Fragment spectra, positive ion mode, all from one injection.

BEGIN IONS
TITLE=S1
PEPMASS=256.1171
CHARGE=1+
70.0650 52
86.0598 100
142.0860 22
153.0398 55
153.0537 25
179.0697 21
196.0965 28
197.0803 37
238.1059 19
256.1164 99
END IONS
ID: The ion is C12H18NO5+. Elutes at 0.6 min.
Peak assignments: m/z 70.0650 C4H8N+ | m/z 86.0598 C4H8NO+ | m/z 142.0860 C7H12NO2+ | m/z 153.0537 C8H9O3+ | m/z 179.0697 C10H11O3+ (C2H7NO2 lost) | m/z 196.0965 C10H14NO3+ (C2H4O2 lost) | m/z 197.0803 C10H13O4+ (C2H5NO lost) | m/z 238.1059 C12H16NO4+ (H2O lost) | m/z 256.1164 C12H18NO5+ (precursor)

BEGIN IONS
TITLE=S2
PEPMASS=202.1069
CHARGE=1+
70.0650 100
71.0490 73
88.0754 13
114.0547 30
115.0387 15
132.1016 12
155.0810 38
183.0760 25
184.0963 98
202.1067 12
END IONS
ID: The ion is C9H16NO4+. Elutes at 0.6 min.
Peak assignments: m/z 70.0650 C4H8N+ | m/z 71.0490 C4H7O+ | m/z 88.0754 C4H10NO+ | m/z 114.0547 C5H8NO2+ (C4H8O2 lost) | m/z 115.0387 C5H7O3+ (C4H9NO lost) | m/z 132.1016 C6H14NO2+ (C3H2O2 lost) | m/z 184.0963 C9H14NO3+ (H2O lost) | m/z 202.1067 C9H16NO4+ (precursor)

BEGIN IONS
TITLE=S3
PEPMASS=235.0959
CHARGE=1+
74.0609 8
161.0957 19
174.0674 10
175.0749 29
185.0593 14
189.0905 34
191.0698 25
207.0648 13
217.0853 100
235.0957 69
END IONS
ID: Ion C13H15O4+, likely [M+H]+ of C13H14O4; structure open. Elutes at 0.6 min.
Peak assignments: m/z 161.0957 C11H13O+ (C2H2O3 lost) | m/z 174.0674 C11H10O2+• | m/z 175.0749 C11H11O2+ (C2H4O2 lost) | m/z 185.0593 C12H9O2+ (CH6O2 lost) | m/z 189.0905 C12H13O2+ (CH2O2 lost) | m/z 191.0698 C11H11O3+ (C2H4O lost) | m/z 207.0648 C11H11O4+ (C2H4 lost) | m/z 217.0853 C13H13O3+ (H2O lost) | m/z 235.0957 C13H15O4+ (precursor)

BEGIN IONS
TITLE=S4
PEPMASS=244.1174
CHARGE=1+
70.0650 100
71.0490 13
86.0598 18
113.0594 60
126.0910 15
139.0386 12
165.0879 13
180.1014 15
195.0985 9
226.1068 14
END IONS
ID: Ion C11H18NO5+, likely [M+H]+ of C11H17NO5; structure open. Elutes at 0.7 min.
Peak assignments: m/z 70.0650 C4H8N+ | m/z 71.0490 C4H7O+ | m/z 86.0598 C4H8NO+ | m/z 113.0594 C6H9O2+ | m/z 126.0910 C7H12NO+ | m/z 139.0386 C7H7O3+ | m/z 180.1014 C10H14NO2+ (CH2O2 + H2O lost) | m/z 226.1068 C11H16NO4+ (H2O lost)

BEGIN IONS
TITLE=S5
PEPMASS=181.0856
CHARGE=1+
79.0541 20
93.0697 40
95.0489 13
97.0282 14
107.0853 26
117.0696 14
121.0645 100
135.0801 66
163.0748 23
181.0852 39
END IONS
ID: The ion is C10H13O3+. Elutes at 0.7 min.
Peak assignments: m/z 79.0541 C6H7+ | m/z 93.0697 C7H9+ (C3H4O3 lost) | m/z 95.0489 C6H7O+ (C4H6O2 lost) | m/z 97.0282 C5H5O2+ (C5H8O lost) | m/z 107.0853 C8H11+ (C2H2O3 lost) | m/z 117.0696 C9H9+ (CH2O2 + H2O lost) | m/z 121.0645 C8H9O+ (C2H4O2 lost) | m/z 135.0801 C9H11O+ (CH2O2 lost) | m/z 163.0748 C10H11O2+ (H2O lost) | m/z 181.0852 C10H13O3+ (precursor)

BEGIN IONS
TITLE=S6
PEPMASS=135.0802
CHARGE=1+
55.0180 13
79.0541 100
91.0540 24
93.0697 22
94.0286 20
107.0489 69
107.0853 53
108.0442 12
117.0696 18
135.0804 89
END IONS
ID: The ion is C9H11O+. Possibly an in-source product of S5. Elutes at 0.7 min.
Peak assignments: m/z 55.0180 C3H3O+ (C6H8 lost) | m/z 79.0541 C6H7+ (C3H4O lost) | m/z 91.0540 C7H7+ (C2H4O lost) | m/z 93.0697 C7H9+ (C2H2O lost) | m/z 107.0489 C7H7O+ (C2H4 lost) | m/z 107.0853 C8H11+ (CO lost) | m/z 117.0696 C9H9+ (H2O lost) | m/z 135.0804 C9H11O+ (precursor)

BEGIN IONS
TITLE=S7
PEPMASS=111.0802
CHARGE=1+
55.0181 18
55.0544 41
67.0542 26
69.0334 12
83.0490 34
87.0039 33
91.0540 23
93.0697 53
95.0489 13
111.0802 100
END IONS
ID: The ion is C7H11O+. Elutes at 0.7 min.
Peak assignments: m/z 55.0181 C3H3O+ (C4H8 lost) | m/z 55.0544 C4H7+ (C3H4O lost) | m/z 67.0542 C5H7+ (C2H4O lost) | m/z 69.0334 C4H5O+ (C3H6 lost) | m/z 83.0490 C5H7O+ (C2H4 lost) | m/z 93.0697 C7H9+ (H2O lost) | m/z 95.0489 C6H7O+ (CH4 lost) | m/z 111.0802 C7H11O+ (precursor)

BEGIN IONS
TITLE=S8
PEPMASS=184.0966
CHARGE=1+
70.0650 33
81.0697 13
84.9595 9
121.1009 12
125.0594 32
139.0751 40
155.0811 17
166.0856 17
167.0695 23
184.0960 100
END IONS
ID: Ion C9H14NO3+, likely [M+H]+ of C9H13NO3; structure open. Elutes at 0.7 min.
Chance of each structure for C9H13NO3 [M+H]+: 0.19 3-Aipta, CC(=O)C1=C(O)C(C(C)C)NC1=O | 0.81 other
Peak assignments: m/z 70.0650 C4H8N+ | m/z 81.0697 C6H9+ | m/z 125.0594 C7H9O2+ (C2H5NO lost) | m/z 139.0751 C8H11O2+ (CH3NO lost) | m/z 166.0856 C9H12NO2+ (H2O lost) | m/z 167.0695 C9H11O3+ (NH3 lost) | m/z 184.0960 C9H14NO3+ (precursor)

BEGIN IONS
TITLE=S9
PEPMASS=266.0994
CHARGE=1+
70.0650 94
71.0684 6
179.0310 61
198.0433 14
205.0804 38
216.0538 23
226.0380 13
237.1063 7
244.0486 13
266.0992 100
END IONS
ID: Not annotated. Elutes at 0.7 min.

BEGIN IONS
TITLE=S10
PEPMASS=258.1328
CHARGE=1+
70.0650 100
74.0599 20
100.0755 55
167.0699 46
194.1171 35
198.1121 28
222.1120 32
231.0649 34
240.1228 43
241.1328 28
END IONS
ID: Ion C12H20NO5+, likely [M+H]+ of C12H19NO5; structure open. Elutes at 0.8 min.
Peak assignments: m/z 70.0650 C4H8N+ | m/z 74.0599 C3H8NO+ | m/z 100.0755 C5H10NO+ | m/z 167.0699 C9H11O3+ (C3H9NO2 lost) | m/z 194.1171 C11H16NO2+ (CH2O2 + H2O lost) | m/z 198.1121 C10H16NO3+ (C2H4O2 lost) | m/z 222.1120 C12H16NO3+ (2 H2O lost) | m/z 240.1228 C12H18NO4+ (H2O lost)

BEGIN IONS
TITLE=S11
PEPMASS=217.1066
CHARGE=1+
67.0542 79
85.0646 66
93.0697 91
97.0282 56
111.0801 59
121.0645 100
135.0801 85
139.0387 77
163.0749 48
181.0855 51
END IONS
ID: Ion C10H17O5+, likely [M+H]+ of C10H16O5; structure open. Elutes at 0.8 min.
Chance of each structure for C10H16O5 [M+H]+: 0.17 Decarestrictine D, CC1CC(O)C=CC(O)C(O)CC(=O)O1 | 0.03 CC1CC2OC2C(O)CC(O)CC(=O)O1 (in silico) | 0.80 other
Peak assignments: m/z 67.0542 C5H7+ | m/z 85.0646 C5H9O+ | m/z 93.0697 C7H9+ | m/z 97.0282 C5H5O2+ | m/z 111.0801 C7H11O+ | m/z 121.0645 C8H9O+ (C2H8O4 lost) | m/z 135.0801 C9H11O+ (CH6O4 lost) | m/z 139.0387 C7H7O3+ (C3H10O2 lost) | m/z 163.0749 C10H11O2+ (3 H2O lost) | m/z 181.0855 C10H13O3+ (2 H2O lost)

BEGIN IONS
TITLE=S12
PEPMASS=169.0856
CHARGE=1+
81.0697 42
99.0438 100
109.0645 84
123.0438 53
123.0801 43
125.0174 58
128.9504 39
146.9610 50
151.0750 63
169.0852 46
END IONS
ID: C9H13O3+ fits the precursor and fragments; [M+H]+ of C9H12O3. Structure not assigned. Elutes at 0.8 min.
Peak assignments: m/z 81.0697 C6H9+ (C3H4O3 lost) | m/z 99.0438 C5H7O2+ (C4H6O lost) | m/z 109.0645 C7H9O+ (C2H4O2 lost) | m/z 123.0438 C7H7O2+ (C2H6O lost) | m/z 123.0801 C8H11O+ (CH2O2 lost) | m/z 151.0750 C9H11O2+ (H2O lost) | m/z 169.0852 C9H13O3+ (precursor)

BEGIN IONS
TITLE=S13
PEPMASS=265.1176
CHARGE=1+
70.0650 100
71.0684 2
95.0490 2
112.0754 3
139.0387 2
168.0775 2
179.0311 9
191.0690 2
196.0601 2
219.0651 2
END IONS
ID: The ion is C13H17N2O4+. Elutes at 0.8 min.
Peak assignments: m/z 70.0650 C4H8N+

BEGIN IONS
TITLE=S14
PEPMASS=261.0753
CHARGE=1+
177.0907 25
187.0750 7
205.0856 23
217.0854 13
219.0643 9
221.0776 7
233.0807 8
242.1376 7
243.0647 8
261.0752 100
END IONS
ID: Best formula C14H12O5 as [M+H]+; not identified further. Elutes at 0.8 min.
Peak assignments: m/z 177.0907 C11H13O2+ (C3O3 lost) | m/z 187.0750 C12H11O2+ (C2H2O3 lost) | m/z 205.0856 C12H13O3+ (C2O2 lost) | m/z 217.0854 C13H13O3+ (CO2 lost) | m/z 219.0643 C12H11O4+ (C2H2O lost) | m/z 233.0807 C13H13O4+ (CO lost) | m/z 243.0647 C14H11O4+ (H2O lost) | m/z 261.0752 C14H13O5+ (precursor)

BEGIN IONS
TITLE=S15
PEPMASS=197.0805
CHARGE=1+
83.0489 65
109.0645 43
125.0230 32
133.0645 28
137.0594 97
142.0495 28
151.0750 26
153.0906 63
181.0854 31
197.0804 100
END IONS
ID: The ion is C10H13O4+. Elutes at 0.9 min.
Peak assignments: m/z 83.0489 C5H7O+ | m/z 109.0645 C7H9O+ (C3H4O3 lost) | m/z 125.0230 C6H5O3+ (C4H8O lost) | m/z 133.0645 C9H9O+ (CH2O2 + H2O lost) | m/z 137.0594 C8H9O2+ (C2H4O2 lost) | m/z 151.0750 C9H11O2+ (CH2O2 lost) | m/z 153.0906 C9H13O2+ (CO2 lost) | m/z 197.0804 C10H13O4+ (precursor)

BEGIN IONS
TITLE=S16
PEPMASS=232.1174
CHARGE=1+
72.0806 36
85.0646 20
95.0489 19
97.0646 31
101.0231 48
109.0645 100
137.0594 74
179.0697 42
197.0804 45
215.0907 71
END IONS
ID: The ion is C10H18NO5+. Elutes at 0.9 min.
Peak assignments: m/z 85.0646 C5H9O+ | m/z 95.0489 C6H7O+ | m/z 97.0646 C6H9O+ | m/z 101.0231 C4H5O3+ | m/z 109.0645 C7H9O+ | m/z 137.0594 C8H9O2+ (C2H9NO3 lost) | m/z 179.0697 C10H11O3+ (2 H2O + NH3 lost) | m/z 197.0804 C10H13O4+ (H2O + NH3 lost) | m/z 215.0907 C10H15O5+ (NH3 lost)

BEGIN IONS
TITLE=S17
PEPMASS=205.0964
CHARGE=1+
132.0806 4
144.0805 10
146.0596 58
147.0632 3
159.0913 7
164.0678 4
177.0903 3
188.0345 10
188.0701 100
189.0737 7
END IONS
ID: Neutral formula C11H12N2O2 ([M+H]+); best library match Tryptophan, SMILES NC(Cc1c[nH]c2ccccc12)C(=O)O. The isomer O=C(O)CNCc1c[nH]c2ccccc12 fits about as well. (Organoheterocyclic compounds > Indoles and derivatives). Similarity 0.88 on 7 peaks. Elutes at 0.9 min.
Peak assignments: m/z 132.0806 C9H10N+ (C2H3NO2 lost) | m/z 144.0805 C10H10N+ (CH3NO2 lost) | m/z 146.0596 C9H8NO+ (C2H5NO lost) | m/z 159.0913 C10H11N2+ (CH2O2 lost) | m/z 188.0701 C11H10NO2+ (NH3 lost)

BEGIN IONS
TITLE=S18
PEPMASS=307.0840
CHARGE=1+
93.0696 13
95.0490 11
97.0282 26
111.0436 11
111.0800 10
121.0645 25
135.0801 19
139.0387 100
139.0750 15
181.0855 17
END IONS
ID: Ion C12H19O7S+; neutral C12H18O7S, RDBE 4; structure open. Elutes at 0.9 min.
Peak assignments: m/z 93.0696 C7H9+ | m/z 95.0490 C6H7O+ | m/z 97.0282 C5H5O2+ | m/z 111.0436 C6H7O2+ | m/z 111.0800 C7H11O+ | m/z 121.0645 C8H9O+ | m/z 135.0801 C9H11O+ | m/z 139.0387 C7H7O3+ | m/z 139.0750 C8H11O2+ | m/z 181.0855 C10H13O3+

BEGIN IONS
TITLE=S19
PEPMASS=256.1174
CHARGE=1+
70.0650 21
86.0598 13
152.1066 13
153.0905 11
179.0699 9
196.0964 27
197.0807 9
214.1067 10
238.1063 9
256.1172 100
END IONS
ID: The ion is C12H18NO5+. Elutes at 0.9 min.
Peak assignments: m/z 70.0650 C4H8N+ | m/z 86.0598 C4H8NO+ | m/z 152.1066 C9H14NO+ | m/z 153.0905 C9H13O2+ | m/z 179.0699 C10H11O3+ (C2H7NO2 lost) | m/z 196.0964 C10H14NO3+ (C2H4O2 lost) | m/z 197.0807 C10H13O4+ (C2H5NO lost) | m/z 214.1067 C10H16NO4+ (C2H2O lost) | m/z 238.1063 C12H16NO4+ (H2O lost) | m/z 256.1172 C12H18NO5+ (precursor)

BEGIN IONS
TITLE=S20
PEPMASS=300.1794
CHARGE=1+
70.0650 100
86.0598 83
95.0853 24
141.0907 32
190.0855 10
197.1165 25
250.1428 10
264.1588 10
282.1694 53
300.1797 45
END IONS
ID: The ion is C15H26NO5+. Elutes at 1.0 min.
Peak assignments: m/z 70.0650 C4H8N+ | m/z 86.0598 C4H8NO+ | m/z 95.0853 C7H11+ | m/z 141.0907 C8H13O2+ | m/z 197.1165 C11H17O3+ | m/z 250.1428 C14H20NO3+ (CH6O2 lost) | m/z 264.1588 C15H22NO3+ (2 H2O lost) | m/z 282.1694 C15H24NO4+ (H2O lost) | m/z 300.1797 C15H26NO5+ (precursor)

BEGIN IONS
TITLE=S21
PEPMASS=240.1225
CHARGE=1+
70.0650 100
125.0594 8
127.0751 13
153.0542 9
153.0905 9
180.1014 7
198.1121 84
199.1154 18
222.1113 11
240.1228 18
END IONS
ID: Ion C12H18NO4+, likely [M+H]+ of C12H17NO4; structure open. Elutes at 1.0 min.
Peak assignments: m/z 70.0650 C4H8N+ | m/z 125.0594 C7H9O2+ | m/z 127.0751 C7H11O2+ | m/z 153.0542 C8H9O3+ (C4H9NO lost) | m/z 153.0905 C9H13O2+ (C3H5NO2 lost) | m/z 180.1014 C10H14NO2+ (C2H4O2 lost) | m/z 198.1121 C10H16NO3+ (C2H2O lost) | m/z 222.1113 C12H16NO3+ (H2O lost) | m/z 240.1228 C12H18NO4+ (precursor)

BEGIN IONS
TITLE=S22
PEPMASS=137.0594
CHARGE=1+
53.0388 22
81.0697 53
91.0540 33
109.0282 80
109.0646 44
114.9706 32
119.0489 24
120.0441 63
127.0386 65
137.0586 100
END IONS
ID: The ion is C8H9O2+. Elutes at 1.1 min.
Chance of each structure for C8H10O3 [M+H-H2O]+: 0.12 Hydroxytyrosol, OCCc1ccc(O)c(O)c1 | 0.88 other
Peak assignments: m/z 53.0388 C4H5+ (C4H4O2 lost) | m/z 81.0697 C6H9+ (C2O2 lost) | m/z 91.0540 C7H7+ (CH2O2 lost) | m/z 109.0282 C6H5O2+ (C2H4 lost) | m/z 109.0646 C7H9O+ (CO lost) | m/z 119.0489 C8H7O+ (H2O lost) | m/z 137.0586 C8H9O2+ (precursor)

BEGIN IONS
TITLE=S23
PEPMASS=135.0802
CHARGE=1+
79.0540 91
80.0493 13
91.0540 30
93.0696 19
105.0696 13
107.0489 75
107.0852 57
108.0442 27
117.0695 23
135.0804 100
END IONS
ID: The ion is C9H11O+. Elutes at 1.1 min.
Peak assignments: m/z 79.0540 C6H7+ (C3H4O lost) | m/z 91.0540 C7H7+ (C2H4O lost) | m/z 93.0696 C7H9+ (C2H2O lost) | m/z 105.0696 C8H9+ (CH2O lost) | m/z 107.0489 C7H7O+ (C2H4 lost) | m/z 107.0852 C8H11+ (CO lost) | m/z 117.0695 C9H9+ (H2O lost) | m/z 135.0804 C9H11O+ (precursor)

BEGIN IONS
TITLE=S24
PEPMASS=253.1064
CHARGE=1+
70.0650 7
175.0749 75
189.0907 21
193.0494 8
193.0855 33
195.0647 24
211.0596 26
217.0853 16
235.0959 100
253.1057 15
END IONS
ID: Ion C13H17O5+, likely [M+H]+ of C13H16O5; structure open. Elutes at 1.1 min.
Peak assignments: m/z 175.0749 C11H11O2+ (C2H6O3 lost) | m/z 189.0907 C12H13O2+ (CH2O2 + H2O lost) | m/z 193.0494 C10H9O4+ (C3H8O lost) | m/z 193.0855 C11H13O3+ (C2H4O2 lost) | m/z 195.0647 C10H11O4+ (C3H6O lost) | m/z 211.0596 C10H11O5+ (C3H6 lost) | m/z 217.0853 C13H13O3+ (2 H2O lost) | m/z 235.0959 C13H15O4+ (H2O lost) | m/z 253.1057 C13H17O5+ (precursor)

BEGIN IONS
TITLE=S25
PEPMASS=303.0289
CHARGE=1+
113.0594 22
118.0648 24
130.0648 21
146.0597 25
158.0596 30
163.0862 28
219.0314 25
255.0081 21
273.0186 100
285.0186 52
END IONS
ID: Ion C12H13Cl2N2O3+, likely [M+H]+ of C12H12Cl2N2O3; structure open. Elutes at 1.1 min.
Peak assignments: m/z 113.0594 C6H9O2+ | m/z 118.0648 C8H8N+ | m/z 130.0648 C9H8N+ | m/z 146.0597 C9H8NO+ | m/z 158.0596 C10H8NO+ | m/z 163.0862 C9H11N2O+ | m/z 219.0314 C11H8ClN2O+ (CH5ClO2 lost) | m/z 255.0081 C11H9Cl2N2O+ (CH4O2 lost) | m/z 273.0186 C11H11Cl2N2O2+ (CH2O lost) | m/z 285.0186 C12H11Cl2N2O2+ (H2O lost)

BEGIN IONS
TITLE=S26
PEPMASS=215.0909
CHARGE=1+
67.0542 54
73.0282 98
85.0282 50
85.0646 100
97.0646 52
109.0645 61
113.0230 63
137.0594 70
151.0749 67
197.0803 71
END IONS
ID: The ion is C10H15O5+. Elutes at 1.1 min.
Peak assignments: m/z 67.0542 C5H7+ | m/z 73.0282 C3H5O2+ | m/z 85.0282 C4H5O2+ | m/z 85.0646 C5H9O+ | m/z 97.0646 C6H9O+ | m/z 109.0645 C7H9O+ | m/z 113.0230 C5H5O3+ | m/z 137.0594 C8H9O2+ (C2H6O3 lost) | m/z 151.0749 C9H11O2+ (CH2O2 + H2O lost) | m/z 197.0803 C10H13O4+ (H2O lost)

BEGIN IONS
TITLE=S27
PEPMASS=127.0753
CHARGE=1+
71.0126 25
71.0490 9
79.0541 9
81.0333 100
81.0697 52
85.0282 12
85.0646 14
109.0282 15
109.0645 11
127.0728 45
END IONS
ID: The ion is C7H11O2+. Elutes at 1.2 min.
Peak assignments: m/z 71.0126 C3H3O2+ (C4H8 lost) | m/z 71.0490 C4H7O+ (C3H4O lost) | m/z 79.0541 C6H7+ (CH4O2 lost) | m/z 81.0333 C5H5O+ (C2H6O lost) | m/z 81.0697 C6H9+ (CH2O2 lost) | m/z 85.0282 C4H5O2+ (C3H6 lost) | m/z 85.0646 C5H9O+ (C2H2O lost) | m/z 109.0645 C7H9O+ (H2O lost)

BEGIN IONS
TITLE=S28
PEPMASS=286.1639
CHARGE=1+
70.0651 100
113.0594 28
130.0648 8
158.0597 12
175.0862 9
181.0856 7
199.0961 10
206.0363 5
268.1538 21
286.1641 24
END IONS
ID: Ion C14H24NO5+, likely [M+H]+ of C14H23NO5; structure open. Elutes at 1.2 min.
Peak assignments: m/z 70.0651 C4H8N+ | m/z 113.0594 C6H9O2+ | m/z 130.0648 C9H8N+ | m/z 181.0856 C10H13O3+ | m/z 199.0961 C10H15O4+ (C4H9NO lost) | m/z 268.1538 C14H22NO4+ (H2O lost) | m/z 286.1641 C14H24NO5+ (precursor)

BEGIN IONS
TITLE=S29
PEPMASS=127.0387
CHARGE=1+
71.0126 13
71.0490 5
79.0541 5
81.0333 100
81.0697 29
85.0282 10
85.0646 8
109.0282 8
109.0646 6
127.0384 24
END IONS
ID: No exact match. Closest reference: 3,4-dihydroxyphenylglycol, OCC(O)c1ccc(O)c(O)c1 ([M+H-H2O]+ 153.0546), shifted by -26.0157 (-C2H2). That gives C6H7O3+. Treat the relationship as a lead only. Elutes at 1.2 min.
Peak assignments: m/z 71.0490 C4H7O+ (C2O2 lost) | m/z 81.0333 C5H5O+ (CH2O2 lost) | m/z 85.0282 C4H5O2+ (C2H2O lost) | m/z 109.0282 C6H5O2+ (H2O lost) | m/z 127.0384 C6H7O3+ (precursor)

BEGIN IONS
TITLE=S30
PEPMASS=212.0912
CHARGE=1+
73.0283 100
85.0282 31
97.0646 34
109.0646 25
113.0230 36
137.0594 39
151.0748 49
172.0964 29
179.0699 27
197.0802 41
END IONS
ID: The ion is C10H14NO4+. Elutes at 1.3 min.
Peak assignments: m/z 73.0283 C3H5O2+ | m/z 85.0282 C4H5O2+ | m/z 97.0646 C6H9O+ | m/z 109.0646 C7H9O+ | m/z 113.0230 C5H5O3+ (C5H9NO lost) | m/z 137.0594 C8H9O2+ (C2H5NO2 lost) | m/z 151.0748 C9H11O2+ (CH3NO2 lost)

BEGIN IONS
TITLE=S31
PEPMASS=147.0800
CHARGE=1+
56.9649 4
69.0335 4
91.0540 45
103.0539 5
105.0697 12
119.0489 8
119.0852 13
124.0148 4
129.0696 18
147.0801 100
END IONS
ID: The ion is C10H11O+. Elutes at 1.3 min.
Peak assignments: m/z 69.0335 C4H5O+ (C6H6 lost) | m/z 91.0540 C7H7+ (C3H4O lost) | m/z 103.0539 C8H7+ (C2H4O lost) | m/z 105.0697 C8H9+ (C2H2O lost) | m/z 119.0489 C8H7O+ (C2H4 lost) | m/z 119.0852 C9H11+ (CO lost) | m/z 129.0696 C10H9+ (H2O lost) | m/z 147.0801 C10H11O+ (precursor)

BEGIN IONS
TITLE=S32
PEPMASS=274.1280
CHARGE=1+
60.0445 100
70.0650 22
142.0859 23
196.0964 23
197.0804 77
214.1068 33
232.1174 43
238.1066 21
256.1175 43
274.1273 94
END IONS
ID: The ion is C12H20NO6+. Elutes at 1.4 min.
Peak assignments: m/z 60.0445 C2H6NO+ | m/z 70.0650 C4H8N+ | m/z 142.0859 C7H12NO2+ | m/z 196.0964 C10H14NO3+ (C2H6O3 lost) | m/z 197.0804 C10H13O4+ (C2H7NO2 lost) | m/z 214.1068 C10H16NO4+ (C2H4O2 lost) | m/z 232.1174 C10H18NO5+ (C2H2O lost) | m/z 238.1066 C12H16NO4+ (2 H2O lost) | m/z 256.1175 C12H18NO5+ (H2O lost) | m/z 274.1273 C12H20NO6+ (precursor)

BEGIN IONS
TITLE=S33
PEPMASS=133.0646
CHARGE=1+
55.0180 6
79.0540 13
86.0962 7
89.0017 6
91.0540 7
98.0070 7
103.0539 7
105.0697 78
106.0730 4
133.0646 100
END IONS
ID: The ion is C9H9O+. Elutes at 1.4 min.
Peak assignments: m/z 55.0180 C3H3O+ (C6H6 lost) | m/z 79.0540 C6H7+ (C3H2O lost) | m/z 91.0540 C7H7+ (C2H2O lost) | m/z 103.0539 C8H7+ (CH2O lost) | m/z 105.0697 C8H9+ (CO lost) | m/z 133.0646 C9H9O+ (precursor)

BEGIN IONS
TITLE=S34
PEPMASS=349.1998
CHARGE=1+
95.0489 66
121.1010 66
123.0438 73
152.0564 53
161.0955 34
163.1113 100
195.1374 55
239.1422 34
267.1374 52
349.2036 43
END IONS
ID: The ion is C20H29O5+. Elutes at 1.4 min.
Peak assignments: m/z 95.0489 C6H7O+ | m/z 121.1010 C9H13+ | m/z 123.0438 C7H7O2+ | m/z 161.0955 C11H13O+ | m/z 163.1113 C11H15O+ | m/z 195.1374 C12H19O2+ | m/z 239.1422 C17H19O+ | m/z 267.1374 C18H19O2+ (C2H10O3 lost) | m/z 349.2036 C20H29O5+ (precursor)

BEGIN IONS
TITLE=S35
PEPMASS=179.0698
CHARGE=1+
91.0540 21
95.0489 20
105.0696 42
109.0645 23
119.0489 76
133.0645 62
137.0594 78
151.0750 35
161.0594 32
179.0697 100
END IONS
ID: The ion is C10H11O3+. Possibly formed in the source. Elutes at 1.5 min.
Peak assignments: m/z 91.0540 C7H7+ (C3H4O3 lost) | m/z 95.0489 C6H7O+ (C4H4O2 lost) | m/z 105.0696 C8H9+ (C2H2O3 lost) | m/z 109.0645 C7H9O+ (C3H2O2 lost) | m/z 119.0489 C8H7O+ (C2H4O2 lost) | m/z 133.0645 C9H9O+ (CH2O2 lost) | m/z 137.0594 C8H9O2+ (C2H2O lost) | m/z 151.0750 C9H11O2+ (CO lost) | m/z 161.0594 C10H9O2+ (H2O lost) | m/z 179.0697 C10H11O3+ (precursor)

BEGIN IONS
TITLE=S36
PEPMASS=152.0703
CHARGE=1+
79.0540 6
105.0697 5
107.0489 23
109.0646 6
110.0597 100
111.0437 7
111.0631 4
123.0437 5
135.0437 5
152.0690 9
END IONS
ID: The ion is C8H10NO2+. Elutes at 1.5 min.
Peak assignments: m/z 79.0540 C6H7+ (C2H3NO2 lost) | m/z 107.0489 C7H7O+ (CH3NO lost) | m/z 109.0646 C7H9O+ (HNCO lost) | m/z 110.0597 C6H8NO+ (C2H2O lost) | m/z 111.0437 C6H7O2+ (C2H3N lost) | m/z 123.0437 C7H7O2+ (CH3N lost) | m/z 135.0437 C8H7O2+ (NH3 lost) | m/z 152.0690 C8H10NO2+ (precursor)

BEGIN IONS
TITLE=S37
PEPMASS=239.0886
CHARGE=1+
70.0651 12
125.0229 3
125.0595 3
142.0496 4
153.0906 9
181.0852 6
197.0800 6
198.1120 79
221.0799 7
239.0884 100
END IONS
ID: Not annotated. Elutes at 1.6 min.

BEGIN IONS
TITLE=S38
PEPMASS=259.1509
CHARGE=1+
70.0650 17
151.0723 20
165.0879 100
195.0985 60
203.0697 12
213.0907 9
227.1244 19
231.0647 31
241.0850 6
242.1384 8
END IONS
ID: Ion C9H19N6O3+, likely [M+H]+ of C9H18N6O3; structure open. Elutes at 1.6 min.
Chance of each structure for C9H18N6O3 [M+H]+: 0.45 COCNc1nc(NCOC)nc(NCOC)n1 | 0.24 COCNc1nc(N)nc(N(COC)COC)n1 | 0.31 other
Peak assignments: m/z 70.0650 C4H8N+ | m/z 165.0879 C6H9N6+ (C3H10O3 lost) | m/z 195.0985 C7H11N6O+ (C2H8O2 lost) | m/z 227.1244 C8H15N6O2+ (CH4O lost)

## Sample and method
Source given for the study: Alternaria
Acquired on: Q Exactive
Study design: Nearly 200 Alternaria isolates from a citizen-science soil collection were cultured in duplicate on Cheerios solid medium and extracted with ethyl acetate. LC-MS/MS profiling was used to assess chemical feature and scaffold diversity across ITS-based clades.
Time: 3 weeks
Material: fungal culture extract
Method: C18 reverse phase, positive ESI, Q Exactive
Extract: ethyl acetate
Project: Chemical and Genetic Fungal Diversity
